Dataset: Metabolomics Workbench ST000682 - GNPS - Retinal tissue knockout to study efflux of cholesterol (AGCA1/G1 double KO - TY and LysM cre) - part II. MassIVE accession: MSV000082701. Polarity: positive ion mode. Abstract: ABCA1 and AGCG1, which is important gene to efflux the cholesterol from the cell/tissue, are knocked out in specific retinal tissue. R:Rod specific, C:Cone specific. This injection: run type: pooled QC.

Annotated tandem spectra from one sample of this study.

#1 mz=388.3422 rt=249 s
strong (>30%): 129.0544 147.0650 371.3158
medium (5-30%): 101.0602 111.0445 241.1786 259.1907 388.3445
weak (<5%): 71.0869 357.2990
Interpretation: Composition C22H46NO4+; not identified further.
Annotated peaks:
  388.3445 C22H46NO4+ precursor
  371.3158 C22H43O4+ (NH3 lost)
  259.1907 C14H27O4+ (C8H19N lost)
  147.0650 C6H11O4+
  129.0544 C6H9O3+
  111.0445 C6H7O2+
  101.0602 C5H9O2+

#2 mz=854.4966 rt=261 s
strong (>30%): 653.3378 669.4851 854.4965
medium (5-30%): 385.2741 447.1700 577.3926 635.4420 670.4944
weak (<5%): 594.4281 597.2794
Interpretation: phosphatidylserine; PS 42:11; C48H72NO10P; [M+H]+. Only the total of carbons and double bonds is known.
Annotated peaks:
  854.4965 C48H73NO10P+ precursor
  670.4944 C41H69NO4P+ (C7H4O6 lost)
  597.2794 C30H46O10P+
  447.1700 C27H28O4P+
  385.2741 C25H37O3+

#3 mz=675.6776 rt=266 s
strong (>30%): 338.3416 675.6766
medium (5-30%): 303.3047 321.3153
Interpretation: Composition C44H87N2O2+; not identified further. Class: Fatty Acyls.
Annotated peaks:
  675.6766 C44H87N2O2+ precursor
  338.3416 C22H44NO+
  321.3153 C22H41O+
  303.3047 C22H39+

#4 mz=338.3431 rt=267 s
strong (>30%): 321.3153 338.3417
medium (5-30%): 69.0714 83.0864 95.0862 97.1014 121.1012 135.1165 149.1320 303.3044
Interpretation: Composition C22H44NO+; not identified further. Class: Fatty Acyls.
Annotated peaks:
  338.3417 C22H44NO+ precursor
  321.3153 C22H41O+ (NH3 lost)
  303.3044 C22H39+ (H2O + NH3 lost)
  149.1320 C11H17+ (C11H27NO lost)
  135.1165 C10H15+
  121.1012 C9H13+
  97.1014 C7H13+
  95.0862 C7H11+
  83.0864 C6H11+

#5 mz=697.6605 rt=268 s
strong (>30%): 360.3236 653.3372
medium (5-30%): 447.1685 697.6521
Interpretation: Lipid FA 22:1 amide (C22H43NO, [2M+Na]+); chains and positions are not fixed. This ion alone may not settle the call.

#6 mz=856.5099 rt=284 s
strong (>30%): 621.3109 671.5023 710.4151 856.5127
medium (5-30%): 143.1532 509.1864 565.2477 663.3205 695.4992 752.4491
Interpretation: Fragments are those of a phosphatidylserine. Mass fits PS 42:10, C48H74NO10P, as [M+H]+.
Annotated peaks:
  856.5127 C48H75NO10P+ precursor
  663.3205 C34H50NO10P+•

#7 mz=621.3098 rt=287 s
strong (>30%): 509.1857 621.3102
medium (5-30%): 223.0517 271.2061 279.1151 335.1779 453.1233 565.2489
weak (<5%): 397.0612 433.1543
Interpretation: Ion C33H51O7P2+, likely [M+H]+ of C33H50O7P2; structure open. Class: Benzene and substituted derivatives.
Annotated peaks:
  621.3102 C33H51O7P2+ precursor
  565.2489 C29H43O7P2+ (C4H8 lost)
  509.1857 C25H35O7P2+ (C8H16 lost)
  453.1233 C21H27O7P2+ (C12H24 lost)
  433.1543 C19H31O7P2+ (C14H20 lost)
  397.0612 C17H19O7P2+
  271.2061 C19H27O+
  223.0517 C11H12O3P+
Chance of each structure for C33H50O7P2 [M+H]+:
  0.30 CC(C)(C)c1ccc(OP2OCC3(CO2)COP(=O)(Oc2ccc(C(C)(C)C)cc2C(C)(C)C)OC3)c(C(C)(C)C)c1
  0.04 CC(C)(C)c1ccc(OP2(=O)OCC3(CO2)COP(=O)(c2ccc(C(C)(C)C)cc2C(C)(C)C)OC3)c(C(C)(C)C)c1 (in silico)
  0.66 none of these

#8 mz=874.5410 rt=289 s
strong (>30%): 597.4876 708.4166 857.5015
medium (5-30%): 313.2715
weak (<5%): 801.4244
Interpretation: Formula only (level 4): ion C45H81NO13P+; adduct uncertain.
Annotated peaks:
  708.4166 C35H65O12P+•
  313.2715 C19H37O3+

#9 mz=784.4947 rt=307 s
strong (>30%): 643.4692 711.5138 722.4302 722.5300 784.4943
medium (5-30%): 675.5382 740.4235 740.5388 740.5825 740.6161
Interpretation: Formula only (level 4): ion C45H71NO8P+; adduct uncertain.
Annotated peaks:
  784.4943 C45H71NO8P+ precursor
  740.4235 C42H63NO8P+ (C3H8 lost)
  722.4302 C43H63O7P+•

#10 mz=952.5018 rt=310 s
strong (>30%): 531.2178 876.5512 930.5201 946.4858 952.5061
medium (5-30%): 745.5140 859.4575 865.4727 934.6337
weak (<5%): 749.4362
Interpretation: No confident match or formula.

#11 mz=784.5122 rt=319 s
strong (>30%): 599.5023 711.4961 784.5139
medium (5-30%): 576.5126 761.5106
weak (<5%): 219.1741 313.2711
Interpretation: Fragments are those of a phosphatidylserine. Mass fits PS 36:4, C42H74NO10P, as [M+H]+.
Annotated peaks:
  784.5139 C42H75NO10P+ precursor
  711.4961 C40H72O8P+ (C2H3NO2 lost)
  599.5023 C39H67O4+ (C3H8NO6P lost)
  219.1741 C15H23O+

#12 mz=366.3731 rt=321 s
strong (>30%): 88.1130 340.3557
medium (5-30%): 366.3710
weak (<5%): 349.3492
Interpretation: Composition C24H48NO+; not identified further.
Annotated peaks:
  366.3710 C24H48NO+ precursor
  340.3557 C22H46NO+ (C2H2 lost)
  88.1130 C5H14N+
